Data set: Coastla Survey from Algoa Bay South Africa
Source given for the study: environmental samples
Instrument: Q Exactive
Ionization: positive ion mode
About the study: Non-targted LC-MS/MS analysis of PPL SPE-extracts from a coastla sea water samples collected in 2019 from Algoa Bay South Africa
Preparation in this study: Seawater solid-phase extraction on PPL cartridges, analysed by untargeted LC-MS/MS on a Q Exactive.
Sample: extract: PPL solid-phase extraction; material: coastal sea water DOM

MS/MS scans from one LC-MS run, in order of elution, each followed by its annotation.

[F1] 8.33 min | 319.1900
93.0705 16 C7H9+
95.0860 20 C7H11+
107.0860 22 C8H11+
109.0652 16 C7H9O+
119.0857 19 C9H11+
121.1013 17
145.1012 21
159.1166 17
163.1117 15 C11H15O+
171.1165 15 C13H15+
255.1737 19
259.1704 21 C17H23O2+
273.1853 28 C18H25O2+
283.1695 28 C19H23O2+
301.1436 20
301.1798 54 C19H25O3+
301.2158 19
319.1899 100 C19H27O4+ (precursor)
Call: Composition C19H27O4+; not identified further. Estimated probability 1.00.

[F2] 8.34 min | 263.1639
105.0702 7 C8H9+
107.0858 8 C8H11+
119.0858 8 C9H11+
133.1012 7
147.0806 10 C10H11O+
157.1011 8 C12H13+
159.1170 8
161.0960 12 C11H13O+
175.1117 7 C12H15O+
185.1326 6 C14H17+
189.0910 9 C12H13O2+
203.1066 8 C13H15O2+
203.1428 14 C14H19O+
217.1225 10 C14H17O2+
217.1583 13 C15H21O+
245.1161 9
245.1532 22 C16H21O2+
263.1636 100 C16H23O3+ (precursor)
Call: Composition C16H23O3+; not identified further. Estimated probability 1.00.

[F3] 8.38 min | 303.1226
93.0703 8 C7H9+
111.0808 40 C7H11O+
137.0597 6 C8H9O2+
145.1016 6
149.0963 6 C10H13O+
165.0546 22 C9H9O3+
191.0343 13 C10H7O4+
209.0444 100 C10H9O5+
229.1215 7
239.1436 6
243.1373 10
257.1166 9
257.1542 10
275.1278 35 C16H19O4+
285.1128 7 C17H17O4+
285.1486 16
285.1847 12
303.1229 81 C17H19O5+ (precursor)
Call: Composition C17H19O5+; not identified further. Estimated probability 0.99.

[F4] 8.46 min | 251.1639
95.0861 27 C7H11+
107.0857 24 C8H11+
119.0857 24 C9H11+
121.1015 30
133.1013 33
137.0598 24 C8H9O2+
145.1013 33
147.1170 26 C11H15+
159.1168 26
173.1325 27 C13H17+
187.1478 33 C14H19+
191.1430 25 C13H19O+
205.1224 42 C13H17O2+
205.1588 53 C14H21O+
215.1429 27 C15H19O+
233.1174 64
233.1535 100 C15H21O2+
251.1645 89 C15H23O3+ (precursor)
Call: C15H23O3+; most likely C15H22O3 as [M+H]+. No structure assigned. Estimated probability 0.91.

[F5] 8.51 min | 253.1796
81.0705 8 C6H9+
93.0703 9 C7H9+
95.0860 10 C7H11+
105.0702 6 C8H9+
107.0859 8 C8H11+
109.0651 11 C7H9O+
109.1015 7 C8H13+
119.0858 7 C9H11+
123.0807 14 C8H11O+
133.1013 12
147.1169 6 C11H15+
151.1119 6 C10H15O+
161.0961 5
163.1481 5 C12H19+
189.1636 12 C14H21+
207.1743 11 C14H23O+
235.1692 100 C15H23O2+
253.1798 13 C15H25O3+ (precursor)
Call: C15H25O3+; most likely C15H24O3 as [M+H]+. No structure assigned. Estimated probability 0.89.

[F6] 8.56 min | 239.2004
81.0705 25 C6H9+
95.0860 40 C7H11+
105.0338 29
105.0701 16 C8H9+
107.0858 27 C8H11+
109.1015 28 C8H13+
119.0857 18 C9H11+
121.1013 15
123.0806 15 C8H11O+
125.0962 19 C8H13O+
133.1011 17
147.1167 27
151.1117 17 C10H15O+
161.1325 13 C12H17+
163.0754 22
203.1793 29 C15H23+
221.1898 52 C15H25O+
239.2004 100 C15H27O2+ (precursor)
Call: Composition C15H27O2+; not identified further. Estimated probability 1.00.

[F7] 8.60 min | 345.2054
95.0860 13 C7H11+
107.0860 12 C8H11+
119.0860 12 C9H11+
135.0805 16
145.1016 12
159.1171 11
161.0963 11 C11H13O+
175.1118 11 C12H15O+
225.1278 11 C16H17O+
281.1895 11
285.1482 14 C18H21O3+
299.1642 17 C19H23O3+
299.2008 13 C20H27O2+
309.1501 11
309.1850 11 C21H25O2+
327.1592 28
327.1954 37 C21H27O3+
345.2053 100 C21H29O4+ (precursor)
Call: Composition C21H29O4+; not identified further. Estimated probability 1.00.
Possible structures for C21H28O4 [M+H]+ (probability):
21-hydroxypregn-4-ene-3,11,20-trione, CC12CCC(=O)C=C1CCC1C2C(=O)CC2(C)C(C(=O)CO)CCC12, p=16%
CC1=C2C(O)C(=O)OC3CC4C(C)(C)C(=O)C=CC4(C)C(CC1)C23C, p=4%
CC1OC2C(=O)C3C(CC=C4CC(O)CCC43C)C3C(=O)CC1C23C, p=4%
other, p=76%

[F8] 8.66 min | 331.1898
81.0704 7 C6H9+
95.0860 8 C7H11+
107.0857 9 C8H11+
119.0857 7 C9H11+
123.0807 8 C8H11O+
133.1015 9
135.0806 8
145.1004 8
159.1170 8
229.1222 7 C15H17O2+
267.1742 13 C19H23O+
271.1695 11 C18H23O2+
285.1488 8 C18H21O3+
285.1848 22 C19H25O2+
295.1696 9 C20H23O2+
313.1433 13
313.1797 35 C20H25O3+
331.1895 100 C20H27O4+ (precursor)
Call: Composition C20H27O4+; not identified further. Estimated probability 1.00.

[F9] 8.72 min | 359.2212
93.0705 13 C7H9+
105.0702 10 C8H9+
107.0861 13 C8H11+
109.0654 11 C7H9O+
109.1019 27 C8H13+
119.0857 17 C9H11+
121.1015 14
133.1016 11
135.0804 25
157.1016 11 C12H13+
159.1169 10
161.0964 12 C11H13O+
171.1174 11 C13H15+
313.2165 10 C21H29O2+
323.2009 10 C22H27O2+
341.1732 21
341.2118 30 C22H29O3+
359.2213 100 C22H31O4+ (precursor)
Call: Composition C22H31O4+; not identified further. Estimated probability 1.00.

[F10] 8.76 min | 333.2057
81.0706 15 C6H9+
95.0859 15 C7H11+
105.0703 15 C8H9+
107.0860 20 C8H11+
109.0651 14 C7H9O+
109.1015 15 C8H13+
119.0854 18 C9H11+
133.1012 15
157.1012 15 C12H13+
171.1169 13 C13H15+
175.1120 14 C12H15O+
269.1888 13
287.1649 16 C18H23O3+
287.2005 21 C19H27O2+
297.1849 21 C20H25O2+
315.1594 17
315.1958 49 C20H27O3+
333.2057 100 C20H29O4+ (precursor)
Call: C20H29O4+; most likely C20H28O4 as [M+H]+. No structure assigned. Estimated probability 0.86.

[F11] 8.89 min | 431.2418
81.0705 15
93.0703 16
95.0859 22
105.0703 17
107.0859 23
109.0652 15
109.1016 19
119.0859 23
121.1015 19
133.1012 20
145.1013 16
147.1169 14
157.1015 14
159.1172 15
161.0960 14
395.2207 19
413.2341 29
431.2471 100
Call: No annotation.

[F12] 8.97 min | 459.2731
81.0705 20 C6H9+
93.0703 17 C7H9+
95.0861 30 C7H11+
107.0859 23 C8H11+
109.1015 18 C8H13+
119.0855 21 C9H11+
121.1014 30
133.1012 21
135.0811 20
135.1171 18 C10H15+
145.1015 28
147.1169 21 C11H15+
159.1168 27
161.0962 17 C11H13O+
185.1326 19 C14H17+
441.2231 26
441.2693 18
459.2741 100 C27H39O6+ (precursor)
Call: Ion formula probably C27H39O6+. Estimated probability 0.74.

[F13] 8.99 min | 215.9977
117.0575 36 C8H7N+•
118.0655 3
137.0151 3
152.0262 24 C8H7ClN+
153.0340 26 C8H8ClN+•
172.9920 16 C8H7Cl2+
188.0028 100 C8H8Cl2N+
215.9979 15 C9H8Cl2NO+ (precursor)
Call: Composition C9H8Cl2NO+; not identified further. Estimated probability 0.99.

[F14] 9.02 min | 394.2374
93.0702 21 C7H9+
107.0859 13 C8H11+
121.1012 10
149.1328 14 C11H17+
188.0701 8 C11H10NO2+
200.0706 100 C12H10NO2+
214.0864 21 C13H12NO2+
228.1017 30 C14H14NO2+
240.1019 12 C15H14NO2+
266.1171 11
280.1347 7 C18H18NO2+
284.1278 10 C17H18NO3+
331.1910 7
353.1723 12
359.2225 12
376.2272 71 C25H30NO2+
377.2372 7
394.2389 78 C25H32NO3+ (precursor)
Call: C25H32NO3+; most likely C25H31NO3 as [M+H]+. No structure assigned. Estimated probability 0.76.

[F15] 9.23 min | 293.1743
95.0862 4 C7H11+
107.0857 6 C8H11+
109.1015 6
119.0856 5 C9H11+
121.1013 5
127.0756 4
133.1014 4
159.1169 4
173.1321 4
191.1067 5 C12H15O2+
219.1738 11
233.1536 6 C15H21O2+
237.1115 5
247.1690 29 C16H23O2+
257.1545 4 C17H21O2+
275.1641 100 C17H23O3+
275.1992 7
293.1754 45 C17H25O4+ (precursor)
Call: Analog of Terrecyclic Acid (C=C1C(=O)CC2C3CCC(C(=O)O)C12CC3(C)C); mass difference +44.0262, +C2H4O. Formula C17H24O4, [M+H]+. The formula is firmer than the structure.

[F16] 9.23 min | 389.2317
81.0704 19 C6H9+
93.0703 15 C7H9+
95.0860 20 C7H11+
105.0702 18 C8H9+
107.0857 19 C8H11+
109.0649 16 C7H9O+
109.1015 19 C8H13+
119.0857 20 C9H11+
121.1013 19
123.0805 16 C8H11O+
133.1011 23
135.0806 16
145.1010 19
325.2159 20
353.2115 18 C23H29O3+
371.1821 19
371.2217 46 C23H31O4+
389.2317 100 C23H33O5+ (precursor)
Call: Composition C23H33O5+; not identified further. Estimated probability 0.99.

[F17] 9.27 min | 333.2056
81.0706 13 C6H9+
95.0859 19 C7H11+
107.0858 16 C8H11+
109.1017 14 C8H13+
119.0858 20 C9H11+
121.1014 19
133.1009 16
145.1012 16
149.0963 13 C10H13O+
157.1011 14 C12H13+
159.1167 15
269.1900 23 C19H25O+
273.1853 15 C18H25O2+
287.2007 22 C19H27O2+
297.1852 29 C20H25O2+
315.1593 17
315.1959 61 C20H27O3+
333.2059 100 C20H29O4+ (precursor)
Call: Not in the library, but it fragments like 3,8,12,16-tetramethyl-7,18-dioxatricyclo[13.3.0.06,8]octadeca-2,11,15-trien-17-one (CC1=CCCC2(C)OC2CCC(C)=CC2OC(=O)C(C)=C2CC1) offset by +15.9949 = +O. So [M+H]+ of C20H28O4. Treat the relationship as a lead only.

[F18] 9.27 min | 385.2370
81.0706 8 C6H9+
95.0860 8 C7H11+
107.0859 6 C8H11+
119.0858 7 C9H11+
121.1014 7
133.1013 9
137.0602 7 C8H9O2+
145.1009 9
153.0914 10 C9H13O2+
159.1169 7
161.0962 6 C11H13O+
233.1528 14
234.1127 7
325.2159 44 C22H29O2+
349.2165 8 C24H29O2+
367.1884 8
367.2290 16
385.2368 100 C24H33O4+ (precursor)
Call: Composition C24H33O4+; not identified further. Estimated probability 1.00.
Possible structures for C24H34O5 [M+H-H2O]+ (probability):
Dehydrocholic acid, CC(CCC(=O)O)C1CCC2C3C(=O)CC4CC(=O)CCC4(C)C3CC(=O)C12C, p=16%
Lucidone A, CC(=O)C1CC(=O)C2(C)C3=C(C(=O)CC12C)C1(C)CCC(O)C(C)(C)C1CC3O, p=6%
CC(CCC(=O)O)C1CCC2C3CC(=O)C4CC(=O)CCC4(C)C3CC(=O)C12C, p=4%
other, p=74%

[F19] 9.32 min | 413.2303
83.0862 26 C6H11+
95.0860 6 C7H11+
98.9847 41 H4O4P+
101.0965 21 C6H13O+
107.0858 6 C8H11+
115.0756 9 C6H11O2+
121.1015 7
125.0001 19 C2H6O4P+
133.1012 5
143.0105 46 C2H8O5P+
187.0371 5 C4H12O6P+
199.0729 28 C6H16O5P+
243.0993 100 C8H20O6P+
299.1616 8 C12H28O6P+
343.1881 34 C14H32O7P+
367.2259 5 C17H36O6P+
395.2199 9 C18H36O7P+
413.2307 62 C18H38O8P+ (precursor)
Call: C18H38O8P+; most likely C18H37O8P as [M+H]+. No structure assigned. Estimated probability 0.92.

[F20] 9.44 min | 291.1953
81.0704 18 C6H9+
95.0861 22 C7H11+
105.0703 18 C8H9+
107.0861 23 C8H11+
109.1017 28 C8H13+
119.0858 20 C9H11+
121.1014 19
133.1013 23
145.1012 19
159.1169 19
173.1327 20 C13H17+
187.1479 20 C14H19+
231.1746 20 C16H23O+
245.1537 34 C16H21O2+
245.1909 22 C17H25O+
273.1489 33
273.1850 62 C18H25O2+
291.1953 100 C18H27O3+ (precursor)
Call: Composition C18H27O3+; not identified further. Estimated probability 1.00.

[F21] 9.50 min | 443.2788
81.0705 75 C6H9+
93.0701 57 C7H9+
95.0859 76 C7H11+
105.0702 59 C8H9+
107.0860 81 C8H11+
109.1017 57 C8H13+
119.0857 55 C9H11+
121.1015 80
133.1012 62
135.0804 52
145.1016 69
147.1161 47
149.0961 55 C10H13O+
171.1163 44 C13H15+
189.1264 44
425.2261 48
425.2662 47
443.2801 100 C27H39O5+ (precursor)
Call: Ion formula probably C27H39O5+. Estimated probability 0.89.

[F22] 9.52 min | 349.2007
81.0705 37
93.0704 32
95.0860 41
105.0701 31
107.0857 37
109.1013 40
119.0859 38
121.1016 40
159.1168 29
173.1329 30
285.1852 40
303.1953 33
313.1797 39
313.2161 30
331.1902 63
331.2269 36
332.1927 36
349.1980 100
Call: No confident match or formula.

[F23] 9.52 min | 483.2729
81.0706 11 C6H9+
93.0706 12 C7H9+
95.0861 23 C7H11+
105.0702 14 C8H9+
107.0855 19 C8H11+
109.0653 10 C7H9O+
109.1015 17 C8H13+
119.0855 18 C9H11+
121.1013 16
133.1015 17
145.1017 13
147.1170 11 C11H15+
159.1173 15
161.1328 11 C12H17+
175.1120 12 C12H15O+
189.1281 10 C13H17O+
465.2606 16
483.2730 100 C29H39O6+ (precursor)
Call: Ion formula probably C29H39O6+. Estimated probability 0.61.

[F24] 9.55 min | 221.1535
95.0860 4 C7H11+
105.0704 5 C8H9+
107.0860 4 C8H11+
109.0653 3 C7H9O+
119.0858 9 C9H11+
121.1013 5
133.1013 14
135.1171 4 C10H15+
147.1171 4 C11H15+
151.0755 9 C9H11O2+
161.0961 5 C11H13O+
161.1325 36 C12H17+
165.0912 4 C10H13O2+
175.1476 5 C13H19+
179.1434 5 C12H19O+
185.1329 4 C14H17+
203.1434 5 C14H19O+
221.1536 100 C14H21O2+ (precursor)
Call: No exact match. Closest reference: Dihydrojasmonic Acid, CCCCCC1C(=O)CCC1CC(=O)O ([M+H-H2O]+ 195.1380), shifted by +26.0157 (+C2H2). Ion formula C14H21O2+. Suggests C2H2 more (two carbons and a double bond). Treat the relationship as a lead only.

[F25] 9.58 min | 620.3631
81.0706 5 C6H9+
83.0862 7 C6H11+
93.0704 5 C7H9+
97.1017 31 C7H13+
107.0860 11 C8H11+
125.0963 48 C8H13O+
135.0803 7
153.0912 17 C9H13O2+
171.1017 20 C9H15O3+
189.1123 42 C9H17O4+
227.1278 100 C12H19O4+
245.1375 10
379.2120 8
397.2225 51 C21H33O7+
415.2329 59 C21H35O8+
549.3083 9 C30H45O9+
567.3183 17 C30H47O10+
585.3269 15 C30H49O11+
Call: Ion formula probably C30H54NO12+.

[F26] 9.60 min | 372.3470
81.0704 2
88.0762 100 C4H10NO+
95.0860 5 C7H11+
106.0866 28 C4H12NO2+
107.0858 2
109.1013 2
119.0857 2
268.2632 10 C17H34NO+
269.2669 40
311.2942 55 C20H39O2+
331.1882 6
354.2095 3
355.1906 3
372.3470 41 C22H46NO3+ (precursor)
Call: C22H46NO3+; most likely C22H45NO3 as [M+H]+. No structure assigned. Likely class: Fatty Acyls. Estimated probability 0.95.
Possible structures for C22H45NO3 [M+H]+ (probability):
N,N-bis(2-hydroxyethyl)octadecanamide, CCCCCCCCCCCCCCCCCC(=O)N(CCO)CCO, p=14%
2-(2-hydroxyethylamino)ethyl octadecanoate, CCCCCCCCCCCCCCCCCC(=O)OCCNCCO, p=14%
other, p=72%

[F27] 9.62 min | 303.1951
81.0704 11 C6H9+
93.0703 12 C7H9+
95.0860 15 C7H11+
107.0859 16 C8H11+
109.1017 13 C8H13+
119.0858 12 C9H11+
121.1014 11
133.1013 13
135.0806 13
145.1016 12
159.1167 12
161.0960 10 C11H13O+
197.1324 9 C15H17+
257.1904 20 C18H25O+
285.1497 18
285.1854 36 C19H25O2+
285.2211 12
303.1953 100 C19H27O3+ (precursor)
Call: Composition C19H27O3+; not identified further. Estimated probability 1.00.
Possible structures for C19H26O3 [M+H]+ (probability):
Allethrin, C=CCC1=C(C)C(OC(=O)C2C(C=C(C)C)C2(C)C)CC1=O, p=12%
other, p=88%

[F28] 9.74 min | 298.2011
81.0341 3
95.0859 5 C7H11+
109.1014 3
119.0861 3
137.0962 100 C9H13O+
141.0544 6 C7H9O3+
161.0962 4
165.0911 11 C10H13O2+
179.1068 23 C11H15O2+
197.1174 6 C11H17O3+
207.1018 22
221.1537 3
225.1116 11
263.1645 9 C16H23O3+
263.2000 11
280.1399 3
280.2631 3
281.1744 6
Call: C16H28NO4+; most likely C16H24O4 as [M+NH4]+. No structure assigned. Estimated probability 0.94.

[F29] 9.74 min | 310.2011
131.0857 19 C10H11+
149.0963 6 C10H13O+
163.1118 6 C11H15O+
179.1069 9 C11H15O2+
191.1068 20 C12H15O2+
193.1223 18 C12H17O2+
195.1380 14 C12H19O2+
203.1068 18
219.1020 13
219.1745 9 C15H23O+
247.1692 74 C16H23O2+
257.1533 8 C17H21O2+
265.1798 55 C16H25O3+
269.1745 6 C15H25O4+
275.1643 74 C17H23O3+
275.1995 10
293.1749 100 C17H25O4+
293.2105 6
Call: Composition C17H28NO4+; not identified further. Estimated probability 1.00.
